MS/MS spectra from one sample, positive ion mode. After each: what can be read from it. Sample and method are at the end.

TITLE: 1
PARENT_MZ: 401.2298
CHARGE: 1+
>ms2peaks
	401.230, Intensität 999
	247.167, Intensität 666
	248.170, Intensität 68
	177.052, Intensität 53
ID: Likely formula C22H34O5 ([M+Na]+, ion C22H34NaO5+). Retention 286 s.
Candidates for C22H34O5 [M+Na]+, with the chance of each: 9% Tricycloalternarene 7b, COC1CCC2=C(CC3C(C(C)CCC(O)C(C)(C)O)=CCC3(C)O2)C1=O | 7% Tricycloalternarene 7a, COC1CCC(=O)C2=C1OC1(C)CC=C(C(C)CCC(O)C(C)(C)O)C1C2 | 84% not listed
Peaks: 177.052 = C8H10NaO3+ | 247.167 = C14H24NaO2+ | 401.230 = C22H34NaO5+ precursor

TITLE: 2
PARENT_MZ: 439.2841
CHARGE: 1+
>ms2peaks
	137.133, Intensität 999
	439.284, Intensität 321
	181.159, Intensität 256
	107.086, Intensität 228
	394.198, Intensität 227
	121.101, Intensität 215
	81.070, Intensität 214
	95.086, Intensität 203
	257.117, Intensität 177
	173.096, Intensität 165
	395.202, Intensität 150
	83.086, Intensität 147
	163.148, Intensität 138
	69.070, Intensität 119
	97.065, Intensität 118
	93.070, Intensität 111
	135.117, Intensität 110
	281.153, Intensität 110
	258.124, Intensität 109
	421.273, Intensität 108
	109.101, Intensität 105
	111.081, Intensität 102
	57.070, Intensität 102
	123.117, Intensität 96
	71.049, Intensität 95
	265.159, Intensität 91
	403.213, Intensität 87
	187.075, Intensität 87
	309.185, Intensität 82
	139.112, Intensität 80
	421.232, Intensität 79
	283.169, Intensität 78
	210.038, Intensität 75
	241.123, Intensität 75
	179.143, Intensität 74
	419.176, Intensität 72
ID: Ion formula C28H39O4+; adduct and structure open. Retention 288 s.
Peaks: 57.070 = C4H9+ | 69.070 = C5H9+ | 71.049 = C4H7O+ | 81.070 = C6H9+ | 83.086 = C6H11+ | 93.070 = C7H9+ | 95.086 = C7H11+ | 97.065 = C6H9O+ | 107.086 = C8H11+ | 109.101 = C8H13+ | 111.081 = C7H11O+ | 123.117 = C9H15+ | 135.117 = C10H15+ | 137.133 = C10H17+ | 139.112 = C9H15O+ | 163.148 = C12H19+ | 173.096 = C12H13O+ | 179.143 = C12H19O+ | 181.159 = C12H21O+ | 187.075 = C12H11O2+ | 241.123 = C16H17O2+ | 257.117 = C16H17O3+ | 258.124 = C16H18O3+• | 265.159 = C19H21O+ | 281.153 = C19H21O2+ | 283.169 = C19H23O2+ | 309.185 = C21H25O2+ | 421.273 = C28H37O3+ (H2O lost) | 439.284 = C28H39O4+ precursor

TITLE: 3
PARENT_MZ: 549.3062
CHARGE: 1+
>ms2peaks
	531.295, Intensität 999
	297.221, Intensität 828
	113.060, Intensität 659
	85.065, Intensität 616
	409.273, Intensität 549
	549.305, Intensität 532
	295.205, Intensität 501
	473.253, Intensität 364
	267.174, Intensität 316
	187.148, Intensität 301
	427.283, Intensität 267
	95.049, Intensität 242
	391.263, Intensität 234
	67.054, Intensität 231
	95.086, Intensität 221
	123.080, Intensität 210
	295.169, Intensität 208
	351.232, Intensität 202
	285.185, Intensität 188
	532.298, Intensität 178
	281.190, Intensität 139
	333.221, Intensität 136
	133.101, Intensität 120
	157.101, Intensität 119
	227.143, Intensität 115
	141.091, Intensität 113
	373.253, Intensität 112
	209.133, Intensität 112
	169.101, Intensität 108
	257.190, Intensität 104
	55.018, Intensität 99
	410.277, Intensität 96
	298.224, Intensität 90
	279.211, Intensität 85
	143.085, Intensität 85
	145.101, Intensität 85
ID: Ion formula C30H45O9+; adduct and structure open. Retention 287 s.
Peaks: 55.018 = C3H3O+ | 67.054 = C5H7+ | 85.065 = C5H9O+ | 95.049 = C6H7O+ | 95.086 = C7H11+ | 113.060 = C6H9O2+ | 123.080 = C8H11O+ | 133.101 = C10H13+ | 141.091 = C8H13O2+ | 143.085 = C11H11+ | 145.101 = C11H13+ | 157.101 = C12H13+ | 169.101 = C13H13+ | 187.148 = C14H19+ | 209.133 = C16H17+ | 227.143 = C16H19O+ | 257.190 = C18H25O+ | 267.174 = C19H23O+ | 279.211 = C21H27+ | 281.190 = C20H25O+ | 285.185 = C19H25O2+ | 295.169 = C20H23O2+ | 295.205 = C21H27O+ | 297.221 = C21H29O+ | 351.232 = C24H31O2+ | 373.253 = C27H33O+ | 391.263 = C27H35O2+ | 409.273 = C27H37O3+ | 427.283 = C27H39O4+ | 473.253 = C27H37O7+ (C3H8O2 lost) | 531.295 = C30H43O8+ (H2O lost) | 549.305 = C30H45O9+ precursor

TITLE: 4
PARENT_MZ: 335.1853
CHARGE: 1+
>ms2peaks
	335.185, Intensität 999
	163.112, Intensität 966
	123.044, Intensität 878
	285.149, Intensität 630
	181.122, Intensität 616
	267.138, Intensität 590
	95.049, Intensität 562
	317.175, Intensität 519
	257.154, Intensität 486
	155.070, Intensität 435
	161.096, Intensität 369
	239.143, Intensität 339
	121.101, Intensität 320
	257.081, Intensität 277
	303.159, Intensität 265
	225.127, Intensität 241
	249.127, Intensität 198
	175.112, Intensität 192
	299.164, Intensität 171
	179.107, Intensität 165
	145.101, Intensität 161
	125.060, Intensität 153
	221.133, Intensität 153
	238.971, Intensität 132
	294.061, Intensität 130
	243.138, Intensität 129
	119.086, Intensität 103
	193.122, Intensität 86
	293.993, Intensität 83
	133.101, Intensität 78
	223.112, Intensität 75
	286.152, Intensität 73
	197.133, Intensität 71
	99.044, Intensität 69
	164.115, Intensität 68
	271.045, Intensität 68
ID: Ion formula C19H27O5+; adduct and structure open. Retention 286 s.
Peaks: 95.049 = C6H7O+ | 99.044 = C5H7O2+ | 119.086 = C9H11+ | 123.044 = C7H7O2+ | 125.060 = C7H9O2+ | 133.101 = C10H13+ | 145.101 = C11H13+ | 155.070 = C8H11O3+ | 161.096 = C11H13O+ | 163.112 = C11H15O+ | 175.112 = C12H15O+ | 179.107 = C11H15O2+ | 181.122 = C11H17O2+ | 193.122 = C12H17O2+ | 197.133 = C15H17+ | 221.133 = C17H17+ | 223.112 = C16H15O+ | 225.127 = C16H17O+ | 239.143 = C17H19O+ (C2H8O4 lost) | 243.138 = C16H19O2+ (C3H8O3 lost) | 249.127 = C18H17O+ (CH10O4 lost) | 257.154 = C17H21O2+ (C2H6O3 lost) | 267.138 = C18H19O2+ (CH8O3 lost) | 285.149 = C18H21O3+ (CH6O2 lost) | 299.164 = C19H23O3+ (2 H2O lost) | 303.159 = C18H23O4+ (CH4O lost) | 317.175 = C19H25O4+ (H2O lost) | 335.185 = C19H27O5+ precursor

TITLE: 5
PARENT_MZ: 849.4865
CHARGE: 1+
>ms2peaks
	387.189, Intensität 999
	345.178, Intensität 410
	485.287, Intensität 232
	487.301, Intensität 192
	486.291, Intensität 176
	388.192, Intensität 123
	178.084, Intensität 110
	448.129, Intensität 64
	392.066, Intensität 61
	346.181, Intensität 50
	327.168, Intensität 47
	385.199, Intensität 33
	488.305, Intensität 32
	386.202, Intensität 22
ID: No confident match or formula. Retention 285 s.

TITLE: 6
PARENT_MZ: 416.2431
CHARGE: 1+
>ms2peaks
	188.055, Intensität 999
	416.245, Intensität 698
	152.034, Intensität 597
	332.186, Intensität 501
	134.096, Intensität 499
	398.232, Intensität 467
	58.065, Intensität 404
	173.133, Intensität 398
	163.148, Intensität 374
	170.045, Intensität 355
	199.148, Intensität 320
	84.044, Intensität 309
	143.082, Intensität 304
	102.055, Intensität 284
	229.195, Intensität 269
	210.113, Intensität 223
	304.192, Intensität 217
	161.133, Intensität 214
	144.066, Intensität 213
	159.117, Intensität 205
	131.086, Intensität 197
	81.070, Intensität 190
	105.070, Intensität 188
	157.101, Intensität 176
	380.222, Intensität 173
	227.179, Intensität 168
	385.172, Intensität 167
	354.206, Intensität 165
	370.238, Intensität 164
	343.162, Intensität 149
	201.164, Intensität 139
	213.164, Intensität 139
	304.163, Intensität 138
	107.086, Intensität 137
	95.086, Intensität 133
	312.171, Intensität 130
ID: Likely formula C24H33NO5 ([M+H]+, ion C24H34NO5+). Retention 288 s.
Peaks: 58.065 = C3H8N+ | 81.070 = C6H9+ | 84.044 = C4H6NO+ | 95.086 = C7H11+ | 102.055 = C4H8NO2+ | 105.070 = C8H9+ | 107.086 = C8H11+ | 131.086 = C10H11+ | 134.096 = C9H12N+ | 144.066 = C6H10NO3+ | 152.034 = C7H6NO3+ | 157.101 = C12H13+ | 159.117 = C12H15+ | 161.133 = C12H17+ | 163.148 = C12H19+ | 170.045 = C7H8NO4+ | 173.133 = C13H17+ | 188.055 = C7H10NO5+ | 199.148 = C15H19+ | 201.164 = C15H21+ | 210.113 = C11H16NO3+ | 213.164 = C16H21+ | 227.179 = C17H23+ | 229.195 = C17H25+ | 332.186 = C19H26NO4+ (C5H8O lost) | 354.206 = C22H28NO3+ (C2H6O2 lost) | 370.238 = C23H32NO3+ (CH2O2 lost) | 380.222 = C24H30NO3+ (2 H2O lost) | 398.232 = C24H32NO4+ (H2O lost) | 416.245 = C24H34NO5+ precursor

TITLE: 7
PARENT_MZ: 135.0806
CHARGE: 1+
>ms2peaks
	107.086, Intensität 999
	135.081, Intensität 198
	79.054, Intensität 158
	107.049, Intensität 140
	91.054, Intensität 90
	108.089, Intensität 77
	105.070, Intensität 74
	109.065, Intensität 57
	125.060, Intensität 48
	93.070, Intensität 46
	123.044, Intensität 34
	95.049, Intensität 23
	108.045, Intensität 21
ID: Ion formula C9H11O+; adduct and structure open. Retention 288 s.
Peaks: 79.054 = C6H7+ (C3H4O lost) | 91.054 = C7H7+ (C2H4O lost) | 93.070 = C7H9+ (C2H2O lost) | 105.070 = C8H9+ (CH2O lost) | 107.049 = C7H7O+ (C2H4 lost) | 107.086 = C8H11+ (CO lost) | 109.065 = C7H9O+ (C2H2 lost) | 135.081 = C9H11O+ precursor

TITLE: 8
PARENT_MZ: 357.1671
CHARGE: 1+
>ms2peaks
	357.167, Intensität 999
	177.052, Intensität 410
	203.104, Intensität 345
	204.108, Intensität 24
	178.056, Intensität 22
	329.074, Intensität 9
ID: Likely formula C19H26O5 ([M+Na]+, ion C19H26NaO5+). Retention 288 s.
Peaks: 177.052 = C8H10NaO3+ | 203.104 = C11H16NaO2+ | 357.167 = C19H26NaO5+ precursor

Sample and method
Sample origin: Alternaria
Instrument: Q Exactive
Sample: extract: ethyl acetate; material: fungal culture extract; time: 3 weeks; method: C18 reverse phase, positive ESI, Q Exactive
Project: Chemical and Genetic Fungal Diversity
Repository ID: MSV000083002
